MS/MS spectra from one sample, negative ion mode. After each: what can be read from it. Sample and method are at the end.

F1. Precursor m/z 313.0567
strong (>30%): 197.0457 [C9H9O5-] 153.0558 [C8H9O3-] 121.0297 [C7H5O2-]
medium (5-30%): 226.0031 198.0487 183.9929 182.0219 138.0322 115.0038 [C4H3O4-] 71.0138 [C3H3O2-]
weak (<5%): 283.0250 215.1401 197.1290 123.0089 106.0060 89.0035
-> Likely formula C13H14O9 ([M-H]-, ion C13H13O9-). Estimated probability 0.99. Collision energy 27.5.
Candidates for C13H14O9 [M-H]-, with the chance of each: COc1cc(C(=O)OC(CC(=O)O)C(=O)O)cc(OC)c1O (in silico) 0.22; other 0.78

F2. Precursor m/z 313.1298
strong (>30%): 197.1185 [C11H17O3-] 71.0139 [C3H3O2-]
medium (5-30%): 198.1220 115.0038 [C4H3O4-]
weak (<5%): 313.1310 [C15H21O7- precursor] 298.0491 283.0256 107.0864
-> Likely formula C15H22O7 ([M-H]-, ion C15H21O7-). Estimated probability 0.97. Collision energy 27.5.

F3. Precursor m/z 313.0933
strong (>30%): 197.0821 [C10H13O4-] 153.0922 [C9H13O2-] 71.0139 [C3H3O2-]
medium (5-30%): 283.0259 197.1184 [C11H17O3-] 183.1027 [C10H15O3-] 133.0141 [C4H5O5-] 115.0038 [C4H3O4-] 59.0138 [C2H3O2-]
weak (<5%): 298.0486 198.0857 197.0454 154.0958 153.1282 139.1126 135.0819 121.0300 113.0246 85.0297 73.0296 71.0503 69.0345 57.0344
-> Ion formula C14H17O8-; adduct and structure open. Estimated probability 1.00. Collision energy 27.5.

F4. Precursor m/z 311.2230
strong (>30%): 311.2229 [C18H31O4- precursor]
medium (5-30%): 293.2125 [C18H29O3- (H2O lost)] 195.1392 [C12H19O2-]
weak (<5%): 275.1999 249.2223 [C17H29O- (CH2O3 lost)] 242.1523 232.2486 226.7462 213.1497 [C12H21O3- (C6H10O lost)] 211.1334 [C12H19O3-] 196.1425 183.1393 [C11H19O2-] 171.1025 [C9H15O3-] 167.1444 [C11H19O-] 158.0413 153.0917 [C9H13O2-] 139.1133 [C9H15O-] 138.0196 115.0768 [C6H11O2-] 113.0976 [C7H13O-] 99.0815 [C6H11O-] 69.0785 61.9516 59.0140 [C2H3O2-] 57.0345 [C3H5O-]
-> Ion formula C18H31O4-; adduct and structure open. Likely class: Fatty Acyls. Estimated probability 1.00. Collision energy 27.5.

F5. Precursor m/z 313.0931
strong (>30%): 197.0822 [C10H13O4-] 153.0923 [C9H13O2-]
medium (5-30%): 115.0039 [C4H3O4-] 71.0139 [C3H3O2-]
weak (<5%): 198.0843 154.0955 135.0812 [C9H11O-] 73.0295 59.0139
-> Likely formula C14H18O8 ([M-H]-, ion C14H17O8-). Estimated probability 0.99. Collision energy 27.5.

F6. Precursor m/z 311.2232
strong (>30%): 311.2231 [C18H31O4- precursor]
medium (5-30%): 293.2128 [C18H29O3- (H2O lost)]
weak (<5%): 294.2151 283.2278 [C17H31O3- (CO lost)] 275.2012 [C18H27O2- (2 H2O lost)] 267.2330 [C17H31O2- (CO2 lost)] 265.2178 [C17H29O2- (CH2O2 lost)] 249.2220 [C17H29O- (CH2O3 lost)] 239.2391 [C16H31O- (C2O3 lost)] 200.1055 185.1184 [C10H17O3-] 183.1391 [C11H19O2-] 181.1597 [C12H21O-] 171.1026 [C9H15O3-] 167.1077 [C10H15O2-] 157.1234 [C9H17O2-] 155.1442 [C10H19O-] 153.0918 [C9H13O2-] 143.1079 [C8H15O2-] 141.1286 [C9H17O-] 141.0923 [C8H13O2-] 139.1133 [C9H15O-] 125.0974 [C8H13O-] 125.0609 [C7H9O2-] 123.0817 [C8H11O-] 97.0660 [C6H9O-] 69.9087 59.0137 [C2H3O2-] 57.0344 [C3H5O-]
-> Ion formula C18H31O4-; adduct and structure open. Estimated probability 1.00. Collision energy 27.5.

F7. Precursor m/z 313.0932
strong (>30%): 197.0820 [C10H13O4-] 153.0923 [C9H13O2-] 71.0139 [C3H3O2-]
medium (5-30%): 115.0038 [C4H3O4-]
weak (<5%): 198.0857 154.0957 73.0296 69.8976
-> Likely formula C14H18O8 ([M-H]-, ion C14H17O8-). Estimated probability 0.99. Collision energy 27.5.

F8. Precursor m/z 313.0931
strong (>30%): 197.0456 [C9H9O5-] 167.0351 [C8H7O4-] 123.0454 [C7H7O2-] 108.0218 [C6H4O2-•]
medium (5-30%): 313.0946 [C14H17O8- precursor] 283.0251 153.0558 [C8H9O3-] 152.0117 [C7H4O4-•] 121.0296 [C7H5O2-] 107.0505 [C7H7O-] 71.0139 [C3H3O2-]
weak (<5%): 298.0491 198.0491 182.0220 173.0824 168.0385 151.0400 145.0507 123.0089 115.0038 111.0089 107.0141 85.0294 73.0296 59.0138
-> Likely formula C14H18O8 ([M-H]-, ion C14H17O8-). Estimated probability 0.95. Collision energy 27.5.

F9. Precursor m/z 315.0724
strong (>30%): 197.0456 [C9H9O5-] 153.0558 [C8H9O3-] 121.0296 [C7H5O2-]
medium (5-30%): 199.0978 [C10H15O4-] 138.0322 135.0302 [C4H7O5-]
weak (<5%): 198.0488 123.0088 122.0327 106.0061 89.0034 78.0110 71.0139 [C3H3O2-]
-> Likely formula C13H16O9 ([M-H]-, ion C13H15O9-). Estimated probability 0.99. Collision energy 27.5.

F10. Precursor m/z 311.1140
strong (>30%): 311.1144 [C15H19O7- precursor] 249.1133 [C14H17O4- (CH2O3 lost)] 205.1235 [C13H17O2-] 187.1129 [C13H15O-] 73.0295 [C3H5O2-] 71.0139 [C3H3O2-] 59.0138 [C2H3O2-]
medium (5-30%): 267.1258 231.1026 [C14H15O3- (CH4O4 lost)] 219.1025 [C13H15O3- (C2H4O4 lost)] 177.1286 [C12H17O-] 177.0921 [C11H13O2-] 175.1131 [C12H15O-] 171.0818 [C12H11O-] 169.1024 [C13H13-] 165.0919 [C10H13O2-] 153.0554 [C8H9O3-] 149.0455 [C5H9O5-] 147.1181 [C11H15-] 147.0817 [C10H11O-] 139.0766 [C8H11O2-] 137.0609 [C8H9O2-] 135.0819 [C9H11O-] 135.0457 [C8H7O2-] 121.0660 [C8H9O-] 109.0658 [C7H9O-] 109.0297 [C6H5O2-] 107.0869 [C8H11-] 101.0245 [C4H5O3-] 99.0452 [C5H7O2-] 97.0295 [C5H5O2-] 95.0502 [C6H7O-] 89.0245 [C3H5O3-] 85.0297 [C4H5O2-] 72.9931 [C2HO3-] 57.0345 [C3H5O-]
-> Likely formula C15H20O7 ([M-H]-, ion C15H19O7-). Estimated probability 0.98. Collision energy 27.5.

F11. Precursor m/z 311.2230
strong (>30%): 311.2231 [C18H31O4- precursor] 171.1029 [C9H15O3-]
medium (5-30%): 293.2129 [C18H29O3- (H2O lost)] 211.1341 [C12H19O3-] 201.1138 [C10H17O4-] 197.1184 [C11H17O3-] 185.1185 [C10H17O3-] 139.1130 [C9H15O-]
weak (<5%): 294.2179 275.2018 [C18H27O2- (2 H2O lost)] 199.1357 183.1393 [C11H19O2-] 183.1027 [C10H15O3-] 181.1235 [C11H17O2-] 172.1064 169.1235 167.1080 165.0925 155.1081 [C9H15O2-] 153.1277 137.0968 129.0927 [C7H13O2-] 127.1132 [C8H15O-] 125.0972 [C8H13O-] 123.0814 121.1028 113.0974 [C7H13O-] 99.0815 [C6H11O-] 83.0502 59.0137 58.0062 57.0345 [C3H5O-]
-> Ion formula C18H31O4-; adduct and structure open. Estimated probability 1.00. Collision energy 27.5.

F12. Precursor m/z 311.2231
strong (>30%): 311.2230 [C18H31O4- precursor] 293.2126 [C18H29O3- (H2O lost)] 171.1028 [C9H15O3-] 139.1130 [C9H15O-]
medium (5-30%): 211.1341 [C12H19O3-] 113.0976 [C7H13O-]
weak (<5%): 294.2169 275.2005 249.2227 [C17H29O- (CH2O3 lost)] 201.1138 [C10H17O4-] 195.1385 193.1230 185.1188 172.1985 172.1065 167.1082 165.1287 155.1078 [C9H15O2-] 153.0920 143.8383 140.1170 137.0972 [C9H13O-] 127.1131 [C8H15O-] 125.0974 [C8H13O-] 121.1025 [C9H13-] 97.0658 97.0299 83.0505 75.0938 66.0032 59.0137 [C2H3O2-] 57.0344 [C3H5O-] 52.0810
-> Ion formula C18H31O4-; adduct and structure open. Estimated probability 1.00. Collision energy 27.5.

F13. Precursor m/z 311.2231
strong (>30%): 311.2224 [C18H31O4- precursor]
medium (5-30%): 293.2111 281.1186 267.1975 [C16H27O3- (C2H4O lost)] 266.0942 263.2019 [C17H27O2- (CH4O2 lost)] 257.1546 215.1083 213.1495 [C12H21O3- (C6H10O lost)] 211.1342 [C12H19O3-] 195.1391 [C12H19O2-] 183.1392 [C11H19O2-] 97.0660 [C6H9O-]
weak (<5%): 296.1423 295.1357 293.1789 282.1232 281.2129 [C17H29O3- (CH2O lost)] 268.1095 267.1745 255.1387 253.1224 213.0920 213.0564 201.0923 200.0845 196.1428 171.1027 [C9H15O3-] 168.9138 137.0968 [C9H13O-] 111.0450 [C6H7O2-] 102.9562 95.0146 [C5H3O2-] 75.1015 59.0136 [C2H3O2-] 57.0347 [C3H5O-]
-> Ion formula C18H31O4-; adduct and structure open. Estimated probability 1.00. Collision energy 27.5.

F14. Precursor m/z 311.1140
strong (>30%): 59.0139 [C2H3O2-]
medium (5-30%): 311.1108 [C15H19O7- precursor] 296.1214 281.0977 179.0351 [C9H7O4-] 161.0247 [C9H5O3-] 135.0454 [C8H7O2-] 113.0248 [C5H5O3-] 101.0245 [C4H5O3-] 89.0245 [C3H5O3-] 85.0297 [C4H5O2-] 73.0295 [C3H5O2-] 71.0139 [C3H3O2-]
weak (<5%): 269.1025 267.1241 223.1342 191.0567 161.0460 149.0457 [C5H9O5-] 139.0043 133.0302 131.0349 [C5H7O4-] 95.0138 83.0140 57.0345
-> Ion formula probably C15H19O7-. Estimated probability 0.65. Collision energy 27.5.

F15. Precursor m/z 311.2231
strong (>30%): 311.2230 [C18H31O4- precursor] 171.1028 [C9H15O3-]
medium (5-30%): 293.2126 [C18H29O3- (H2O lost)] 267.1971 [C16H27O3- (C2H4O lost)] 223.2071 [C15H27O- (C3H4O3 lost)] 211.1346 [C12H19O3-] 201.1134 [C10H17O4-] 185.1190 [C10H17O3-] 139.1131 [C9H15O-]
weak (<5%): 275.2004 274.8119 197.1182 [C11H17O3-] 183.1025 [C10H15O3-] 183.0118 181.1245 [C11H17O2-] 177.1288 [C12H17O-] 172.1065 170.8837 168.9147 155.1078 [C9H15O2-] 151.1124 [C10H15O-] 143.9827 127.1132 [C8H15O-] 126.9040 121.1024 [C9H13-] 119.9472 86.0146 83.1023 71.0505 [C4H7O-] 61.9885 59.0141 [C2H3O2-] 57.9033 57.0346
-> Ion formula C18H31O4-; adduct and structure open. Estimated probability 1.00. Collision energy 27.5.

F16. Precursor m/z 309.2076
strong (>30%): 309.2070 [C18H29O4- precursor] 209.1549 [C13H21O2-] 197.1185 [C11H17O3-] 152.0843 [C9H12O2-•] 151.0402 [C8H7O3-]
medium (5-30%): 291.1963 [C18H27O3- (H2O lost)] 291.1639 273.1858 [C18H25O2- (2 H2O lost)] 265.1805 [C16H25O3- (C2H4O lost)] 252.1010 251.1656 [C15H23O3- (C3H6O lost)] 247.1708 [C16H23O2- (C2H6O2 lost)] 225.1486 211.1337 [C12H19O3- (C6H10O lost)] 210.1574 208.1101 [C12H16O3-•] 198.1218 193.1233 [C12H17O2-] 193.0873 [C11H13O3-] 190.0992 171.1024 [C9H15O3-] 151.0763 [C9H11O2-] 111.0819 [C7H11O-] 99.0088 [C4H3O3-] 92.9279 63.9635 55.9015
weak (<5%): 65.9561 59.0137 [C2H3O2-]
-> Ion formula C18H29O4-; adduct and structure open. Estimated probability 1.00. Collision energy 27.5.

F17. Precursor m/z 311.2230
strong (>30%): 311.2231 [C18H31O4- precursor] 249.2224 [C17H29O- (CH2O3 lost)]
medium (5-30%): 293.2127 [C18H29O3- (H2O lost)] 155.1444 [C10H19O-] 57.0345 [C3H5O-]
weak (<5%): 294.2155 267.2334 [C17H31O2- (CO2 lost)] 262.7351 250.2255 197.0288 183.0122 171.1029 [C9H15O3-] 139.1123 123.9073 112.9456 88.1065 84.9042 75.0937 59.0137 [C2H3O2-] 55.9674
-> Ion formula C18H31O4-; adduct and structure open. Likely class: Fatty Acyls. Estimated probability 1.00. Collision energy 27.5.

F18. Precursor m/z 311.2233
strong (>30%): 311.2228 [C18H31O4- precursor] 171.1028 [C9H15O3-]
medium (5-30%): 293.2125 [C18H29O3- (H2O lost)] 275.2014 [C18H27O2- (2 H2O lost)] 201.1137 [C10H17O4-] 185.1187 [C10H17O3-] 170.8841 168.9142 139.1131 [C9H15O-] 127.1132 [C8H15O-] 125.0970 [C8H13O-] 119.9469 61.9883
weak (<5%): 304.3702 183.1030 [C10H15O3-] 155.1074 [C9H15O2-] 152.9176 121.1022 93.0640 92.9281 59.0137 [C2H3O2-] 57.0344 [C3H5O-]
-> Ion formula C18H31O4-; adduct and structure open. Estimated probability 1.00. Collision energy 27.5.

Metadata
Study organism: Leonurus japonicus
Mass spectrometer: Q Exactive
Project: Reference metabolome of Leonurus japonicus, several tissues, redundant spectra removed
